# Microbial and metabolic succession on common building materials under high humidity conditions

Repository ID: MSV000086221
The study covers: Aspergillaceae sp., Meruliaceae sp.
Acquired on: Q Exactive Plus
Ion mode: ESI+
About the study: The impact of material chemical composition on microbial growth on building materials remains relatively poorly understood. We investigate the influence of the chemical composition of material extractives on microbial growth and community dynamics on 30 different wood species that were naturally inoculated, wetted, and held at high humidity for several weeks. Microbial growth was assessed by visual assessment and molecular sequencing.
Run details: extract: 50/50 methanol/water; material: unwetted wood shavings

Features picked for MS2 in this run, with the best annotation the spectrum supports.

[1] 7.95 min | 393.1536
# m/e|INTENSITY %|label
151.0390|100|C8H7O3+
125.0596|88|C7H9O2+
179.0703|63|C10H11O3+
197.0808|53|C10H13O4+
73.0281|18|C3H5O2+
242.1539|11|
137.0598|6|C8H9O2+
149.0232|5|C8H5O3+
160.0755|5|
110.0360|4|
Result: Ion formula C20H25O8+; adduct and structure open. Likely class: Organooxygen compounds. (p = 1.00)

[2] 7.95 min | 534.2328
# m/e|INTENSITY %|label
137.0594|100|C8H9O2+
271.0955|42|C16H15O4+
297.1108|17|C18H17O4+
133.9918|16|
285.1130|11|C17H17O4+
149.0596|11|C9H9O2+
167.0704|9|C9H11O3+
266.8155|9|
147.0440|8|C9H7O2+
141.8516|8|
Result: C27H36NO10+; most likely C27H32O10 as [M+NH4]+. No structure assigned. Likely class: Dibenzylbutane lignans. (p = 0.95).
Chance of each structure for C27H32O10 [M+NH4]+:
- 0.44 COc1cc(C(O)C(CO)Oc2ccc(C(O)C(CO)c3ccc(O)c(OC)c3)cc2OC)ccc1O
- 0.06 COc1cc(C(O)C(CO)Oc2ccc(C(O)C(CO)Oc3ccccc3OC)cc2OC)ccc1O
- 0.50 other

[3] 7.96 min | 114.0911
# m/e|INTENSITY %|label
114.0913|100|C6H12NO+ (precursor)
69.0699|9|C5H9+ loss of CH3NO
79.0542|7|C6H7+ loss of H2O + NH3
72.9371|6|
97.0647|4|C6H9O+ loss of NH3
96.0806|4|C6H10N+ loss of H2O
73.0646|3|C4H9O+ loss of C2H3N
104.1363|3|
102.1036|3|
103.1163|3|
Result: Ion formula C6H12NO+; adduct and structure open. (p = 1.00)

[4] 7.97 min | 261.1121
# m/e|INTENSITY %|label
199.1118|100|C14H15O+ loss of CH2O3
123.0803|94|C8H11O+
243.1572|61|
171.1168|37|C13H15+ loss of C2H2O4
217.1232|15|
95.0490|13|C6H7O+
201.8724|13|
160.0757|11|
246.8874|11|
191.1743|10|
Result: Ion formula C15H17O4+; adduct and structure open. (p = 0.98)

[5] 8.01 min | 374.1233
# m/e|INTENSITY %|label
205.0486|100|C11H9O4+
177.0540|47|C10H9O3+
137.0597|25|C8H9O2+
123.0439|24|C7H7O2+
222.0755|21|C11H12NO4+
202.2252|13|
207.9307|13|
73.0467|7|
234.0761|7|C12H12NO4+
160.0758|7|C10H10NO+
Result: C19H20NO7+; most likely C19H19NO7 as [M+H]+. No structure assigned. Likely class: Flavonoids. (p = 0.93)

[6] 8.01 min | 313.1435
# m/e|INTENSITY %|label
91.0541|100|C7H7+
149.0232|46|C8H5O3+
199.1114|27|C14H15O+
123.0803|11|C8H11O+
217.1221|10|C14H17O2+ loss of C5H4O2
171.1164|6|C13H15+
215.1052|5|C14H15O2+ loss of C5H6O2
160.0754|4|
261.1125|3|
92.0573|3|
Result: Ion formula C19H21O4+; adduct and structure open. Likely class: Benzene and substituted derivatives. (p = 1.00)

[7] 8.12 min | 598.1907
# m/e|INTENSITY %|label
139.0387|100|C7H7O3+
123.0438|51|C7H7O2+
291.0855|36|C15H15O6+
165.0544|25|C9H9O3+
147.0438|11|C9H7O2+
273.0753|5|C15H13O5+
151.0387|4|C8H7O3+
140.0421|4|
292.0893|3|
207.0647|3|
Result: C30H32NO12+; most likely C30H28O12 as [M+NH4]+. No structure assigned. (p = 0.97).
Chance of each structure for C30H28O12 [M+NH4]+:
- 0.22 Gambiriin A1, Oc1cc(O)c(CC(O)C(c2ccc(O)c(O)c2)c2c(O)cc(O)c3c2OC(c2ccc(O)c(O)c2)C(O)C3)c(O)c1
- 0.09 Gambiriin A3, Oc1cc(O)c(CC(O)C(c2ccc(O)c(O)c2)c2c(O)cc3c(c2O)CC(O)C(c2ccc(O)c(O)c2)O3)c(O)c1
- 0.69 other

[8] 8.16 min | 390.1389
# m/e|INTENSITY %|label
105.0333|100|C7H5O+
179.0699|90|C10H11O3+
141.0178|10|C6H5O4+
149.0229|9|C8H5O3+
197.0799|7|C10H13O4+
160.0751|6|C10H10NO+
123.0439|6|C7H7O2+
180.0731|5|
85.0282|4|C4H5O2+
106.0366|3|
Result: C16H24NO10+; most likely C16H20O10 as [M+NH4]+. No structure assigned. Likely class: Organooxygen compounds. (p = 0.97).
Chance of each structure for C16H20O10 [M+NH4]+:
- 0.30 O=C(OCC(O)COC1OC(C(=O)O)C(O)C(O)C1O)c1ccccc1
- 0.09 O=C(OCC(CO)OC1OC(C(=O)O)C(O)C(O)C1O)c1ccccc1 (in silico)
- 0.61 other

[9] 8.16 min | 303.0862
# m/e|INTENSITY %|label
137.0596|100|C8H9O2+
153.0541|50|C8H9O3+
160.0754|23|
69.0697|22|C5H9+
111.1165|17|
286.2203|6|
192.9947|5|
151.0393|4|C8H7O3+
123.0433|4|C7H7O2+
187.8678|4|
Result: Tentative composition C16H15O6+. (p = 0.89).
Chance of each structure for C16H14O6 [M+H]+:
- 0.11 ferreirin, COc1ccc(C2COc3cc(O)cc(O)c3C2=O)c(O)c1
- 0.06 COc1cc(C2COc3cc(O)ccc3C2=O)c(O)cc1O
- 0.05 Isoferreirin, COc1cc(O)ccc1C1COc2cc(O)cc(O)c2C1=O
- 0.78 other

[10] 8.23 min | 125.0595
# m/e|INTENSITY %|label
65.0386|100|C5H5+ loss of C2H4O2
93.0334|76|C6H5O+ loss of CH4O
111.0437|75|C6H7O2+ loss of CH2
82.0650|66|
125.0594|63|C7H9O2+ (precursor)
84.9594|22|
111.0203|17|
107.0852|14|
108.9610|9|
79.0540|9|C6H7+ loss of CH2O2
Result: Ion formula C7H9O2+; adduct and structure open. Possibly formed in the source. (p = 1.00)

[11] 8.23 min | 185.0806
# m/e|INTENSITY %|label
153.0543|100|C8H9O3+ loss of CH4O
185.0808|34|C9H13O4+ (precursor)
125.0595|32|C7H9O2+ loss of C2H4O2
170.0570|25|C8H10O4+•
154.0622|24|C8H10O3+•
84.9595|16|
99.9690|9|
167.0987|7|
143.0632|5|
117.9794|5|
Result: C9H12O4, [M+H]+: 3,4,5-Trimethoxyphenol or an isomer (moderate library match). COc1cc(O)cc(OC)c1OC

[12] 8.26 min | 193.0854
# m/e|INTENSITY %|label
161.0594|100|C10H9O2+ loss of CH4O
133.0646|63|C9H9O+ loss of C2H4O2
105.0697|28|C8H9+ loss of C3H4O3
153.0544|25|C8H9O3+ loss of C3H4
193.0854|14|C11H13O3+ (precursor)
125.0596|12|C7H9O2+ loss of C4H4O
107.9596|6|
162.0624|6|
115.0540|6|C9H7+ loss of C2H6O3
134.0244|4|
Result: Ion formula C11H13O3+; adduct and structure open. (p = 1.00)

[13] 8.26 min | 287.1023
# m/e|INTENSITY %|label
160.0755|100|C10H10NO+
241.0968|21|C14H13N2O2+ loss of CH2O2
259.1075|21|C14H15N2O3+ loss of CO
177.0542|21|C10H9O3+
69.0698|14|C5H9+
269.0915|10|C15H13N2O3+ loss of H2O
195.1015|9|
268.1159|9|
111.1167|9|
169.0491|6|C8H9O4+
Result: Ion formula C15H15N2O4+; adduct and structure open. (p = 0.96)

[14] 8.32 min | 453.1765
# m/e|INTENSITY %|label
155.0701|100|C8H11O3+
181.0491|40|C9H9O4+
293.1379|36|C16H21O5+
140.0461|33|C7H8O3+•
227.0911|32|C11H15O5+
209.0801|30|C11H13O4+
149.0597|20|C9H9O2+
123.0438|16|C7H7O2+
177.0549|16|C10H9O3+
181.0861|9|C10H13O3+
Result: Ion formula C22H29O10+; adduct and structure open. Likely class: Organooxygen compounds. (p = 1.00)

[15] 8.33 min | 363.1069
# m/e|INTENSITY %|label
123.0437|100|C7H7O2+
165.0543|56|C9H9O3+
193.0496|53|C10H9O4+
167.0703|29|C9H11O3+
160.0755|24|
317.1012|23|C17H17O6+ loss of CH2O2
151.0390|17|C8H7O3+
177.0546|9|C10H9O3+
147.0442|9|C9H7O2+
139.0388|7|C7H7O3+
Result: Ion formula C18H19O8+; adduct and structure open. (p = 1.00)

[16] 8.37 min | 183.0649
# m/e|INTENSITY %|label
95.0489|100|C6H7O+ loss of C3H4O3
123.0438|80|C7H7O2+ loss of C2H4O2
155.0699|54|C8H11O3+ loss of CO
140.0464|28|C7H8O3+•
113.9635|18|
77.0384|18|C6H5+ phenyl
183.0647|14|C9H11O4+ (precursor)
97.9686|14|
141.9584|10|
169.0489|6|
Result: Level 2: Syringaldehyde | C9H10O4 | [M+H]+ | COc1cc(C=O)cc(OC)c1O No standard was run, so an isomer is possible. (Benzenoids > Phenols)

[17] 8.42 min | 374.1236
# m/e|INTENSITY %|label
205.0492|100|C11H9O4+
177.0542|43|C10H9O3+
222.0752|29|C11H12NO4+
123.0437|23|C7H7O2+
217.0495|18|C12H9O4+
160.0757|9|C10H10NO+
234.0755|8|C12H12NO4+
311.0911|8|C18H15O5+ loss of CH5NO2
229.0498|8|C13H9O4+
206.0527|7|
Result: C19H20NO7+; most likely C19H19NO7 as [M+H]+. No structure assigned. Likely class: Flavonoids. (p = 0.96)

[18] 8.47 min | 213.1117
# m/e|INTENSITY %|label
167.0699|100|C9H11O3+ loss of C2H6O
107.0489|42|C7H7O+
163.0750|27|C10H11O2+ loss of CH6O2
195.1013|23|C11H15O3+ loss of H2O
135.0800|19|C9H11O+ loss of C2H6O3
84.9596|9|
154.9668|9|
168.0738|6|
195.1380|6|
95.0855|6|C7H11+
Result: Ion formula C11H17O4+; adduct and structure open. Likely class: Phenols. (p = 1.00)

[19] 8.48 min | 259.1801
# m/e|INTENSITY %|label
242.1535|100|C16H20NO+ loss of NH3
172.0753|50|C11H10NO+ loss of C5H13N
186.0910|15|C12H12NO+ loss of C4H11N
243.1565|9|
160.0753|7|C10H10NO+ loss of C6H13N
259.1810|5|C16H23N2O+ (precursor)
200.1074|4|C13H14NO+ loss of C3H9N
199.0988|4|
185.0834|4|
170.0601|3|
Result: C16H23N2O+; most likely C16H22N2O as [M+H]+. No structure assigned. (p = 0.97)

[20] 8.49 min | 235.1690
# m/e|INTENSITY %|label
147.1166|100|C11H15+ loss of C4H8O2
145.1010|78|C11H13+ loss of C4H10O2
217.1068|49|
235.1689|45|C15H23O2+ (precursor)
89.0594|44|
101.0595|44|C5H9O2+
189.0212|37|
173.0812|32|
155.0702|27|
149.0959|24|C10H13O+ loss of C5H10O
Result: Ion formula C15H23O2+; adduct and structure open. (p = 1.00)
